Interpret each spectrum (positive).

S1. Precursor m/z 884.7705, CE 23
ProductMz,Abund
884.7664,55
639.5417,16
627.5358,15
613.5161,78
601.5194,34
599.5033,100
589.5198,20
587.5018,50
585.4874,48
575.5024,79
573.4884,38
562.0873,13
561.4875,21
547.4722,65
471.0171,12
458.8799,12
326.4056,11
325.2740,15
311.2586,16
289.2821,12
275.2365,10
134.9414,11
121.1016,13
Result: Level 3: TG 53:5 | C56H98O6 | [M+NH4]+. Retention time: 702 s.
Peak formulas, by exact mass: 121.1016: C9H13+; 275.2365: C19H31O+; 311.2586: C19H35O3+; 325.2740: C20H37O3+; 547.4722: C35H63O4+; 561.4875: C36H65O4+; 573.4884: C37H65O4+; 575.5024: C37H67O4+; 585.4874: C38H65O4+; 587.5018: C38H67O4+; 589.5198: C38H69O4+; 599.5033: C39H67O4+; 601.5194: C39H69O4+; 627.5358: C41H71O4+; 884.7664: C56H102NO6+ precursor

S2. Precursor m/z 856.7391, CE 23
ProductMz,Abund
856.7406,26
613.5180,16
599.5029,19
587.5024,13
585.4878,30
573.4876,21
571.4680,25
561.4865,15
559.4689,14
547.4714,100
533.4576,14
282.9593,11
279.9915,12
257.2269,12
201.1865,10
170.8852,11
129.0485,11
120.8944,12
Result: triacylglycerol; TG 51:5; C54H94O6; [M+NH4]+. Retention time: 681 s.
Peak formulas, by exact mass: 257.2269: C19H29+; 533.4576: C34H61O4+; 547.4714: C35H63O4+; 561.4865: C36H65O4+; 573.4876: C37H65O4+; 585.4878: C38H65O4+; 587.5024: C38H67O4+; 599.5029: C39H67O4+; 613.5180: C40H69O4+; 856.7406: C54H98NO6+ precursor

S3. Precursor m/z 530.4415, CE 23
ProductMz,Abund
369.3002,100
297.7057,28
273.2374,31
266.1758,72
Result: Composition C30H60NO6+; not identified further. Confidence 0.93. Retention time: 687 s.
Peak formulas, by exact mass: 266.1758: C15H24NO3+; 369.3002: C22H41O4+

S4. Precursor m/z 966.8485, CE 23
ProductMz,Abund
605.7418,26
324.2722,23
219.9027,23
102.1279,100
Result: Composition C62H112NO6+; not identified further. Confidence 0.91. Retention time: 687 s.

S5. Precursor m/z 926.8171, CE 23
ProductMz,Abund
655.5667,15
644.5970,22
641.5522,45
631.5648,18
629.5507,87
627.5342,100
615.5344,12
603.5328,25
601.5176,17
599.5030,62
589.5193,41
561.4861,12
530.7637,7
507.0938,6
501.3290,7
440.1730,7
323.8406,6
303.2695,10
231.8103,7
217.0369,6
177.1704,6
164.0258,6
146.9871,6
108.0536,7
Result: Composition C59H108NO6+; not identified further. Class: Glycerolipids. Confidence 0.99. Retention time: 735 s.
Peak formulas, by exact mass: 561.4861: C36H65O4+; 589.5193: C38H69O4+; 599.5030: C39H67O4+; 601.5176: C39H69O4+; 603.5328: C39H71O4+; 615.5344: C40H71O4+; 627.5342: C41H71O4+; 629.5507: C41H73O4+; 631.5648: C41H75O4+; 644.5970: C42H78NO3+; 655.5667: C43H75O4+

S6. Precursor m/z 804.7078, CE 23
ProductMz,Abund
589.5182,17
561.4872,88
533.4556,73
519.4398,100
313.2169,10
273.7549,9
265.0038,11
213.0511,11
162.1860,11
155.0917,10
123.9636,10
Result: [M+NH4]+ of TG 47:3, C50H90O6 (rule-based lipid annotation). Retention time: 655 s.
Peak formulas, by exact mass: 313.2169: C21H29O2+; 519.4398: C33H59O4+; 533.4556: C34H61O4+; 561.4872: C36H65O4+; 589.5182: C38H69O4+

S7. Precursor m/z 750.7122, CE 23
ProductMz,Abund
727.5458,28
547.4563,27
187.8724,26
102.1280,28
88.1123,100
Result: Composition C51H92NO2+; not identified further. Confidence 0.93. Retention time: 720 s.

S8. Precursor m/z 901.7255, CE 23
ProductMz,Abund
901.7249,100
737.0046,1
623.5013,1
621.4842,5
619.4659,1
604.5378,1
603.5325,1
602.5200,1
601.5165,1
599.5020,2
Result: Likely formula C57H98O6 ([M+Na]+, ion C57H98NaO6+). Class: Glycerolipids. Confidence 0.99. Retention time: 696 s.
Peak formulas, by exact mass: 601.5165: C37H70NaO4+; 603.5325: C37H72NaO4+; 621.4842: C39H66NaO4+; 623.5013: C39H68NaO4+; 901.7249: C57H98NaO6+ precursor

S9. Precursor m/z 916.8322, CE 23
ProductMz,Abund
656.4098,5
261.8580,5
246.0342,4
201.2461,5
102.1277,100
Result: Composition C58H110NO6+; not identified further. Confidence 0.92. Retention time: 692 s.

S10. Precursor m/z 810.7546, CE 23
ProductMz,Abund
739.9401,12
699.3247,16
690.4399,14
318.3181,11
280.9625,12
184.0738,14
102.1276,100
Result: Composition C50H100NO6+; not identified further. Confidence 0.91. Retention time: 640 s.
Peak formulas, by exact mass: 102.1276: C6H16N+; 184.0738: C9H12O4+•

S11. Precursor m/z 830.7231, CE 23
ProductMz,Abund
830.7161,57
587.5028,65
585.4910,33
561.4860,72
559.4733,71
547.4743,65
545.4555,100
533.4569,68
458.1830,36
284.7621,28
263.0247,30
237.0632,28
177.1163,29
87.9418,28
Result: The ion is best explained as C52H96NO6+. Retention time: 669 s.
Peak formulas, by exact mass: 237.0632: C11H11NO5+•; 533.4569: C34H61O4+; 545.4555: C35H61O4+; 559.4733: C36H63O4+; 561.4860: C36H65O4+; 587.5028: C38H67O4+; 830.7161: C52H96NO6+ precursor

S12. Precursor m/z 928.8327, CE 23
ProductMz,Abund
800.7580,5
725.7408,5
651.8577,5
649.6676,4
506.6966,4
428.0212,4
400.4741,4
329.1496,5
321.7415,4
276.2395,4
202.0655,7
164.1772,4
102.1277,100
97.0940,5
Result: Composition C59H110NO6+; not identified further. Class: Glycerolipids. Confidence 0.94. Retention time: 680 s.
Peak formulas, by exact mass: 202.0655: C15H8N+

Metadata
Sample origin: Homo sapiens
MS platform: Thermo Orbitrap Exploris 240
Study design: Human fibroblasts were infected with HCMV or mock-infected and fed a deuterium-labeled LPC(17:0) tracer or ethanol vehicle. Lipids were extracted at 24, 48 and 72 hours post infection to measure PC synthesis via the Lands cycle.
Time: 72 hours post infection
Material: cultured fibroblast cells
Strain: HFF-hTERT fibroblasts
Treatment: mock infection
Data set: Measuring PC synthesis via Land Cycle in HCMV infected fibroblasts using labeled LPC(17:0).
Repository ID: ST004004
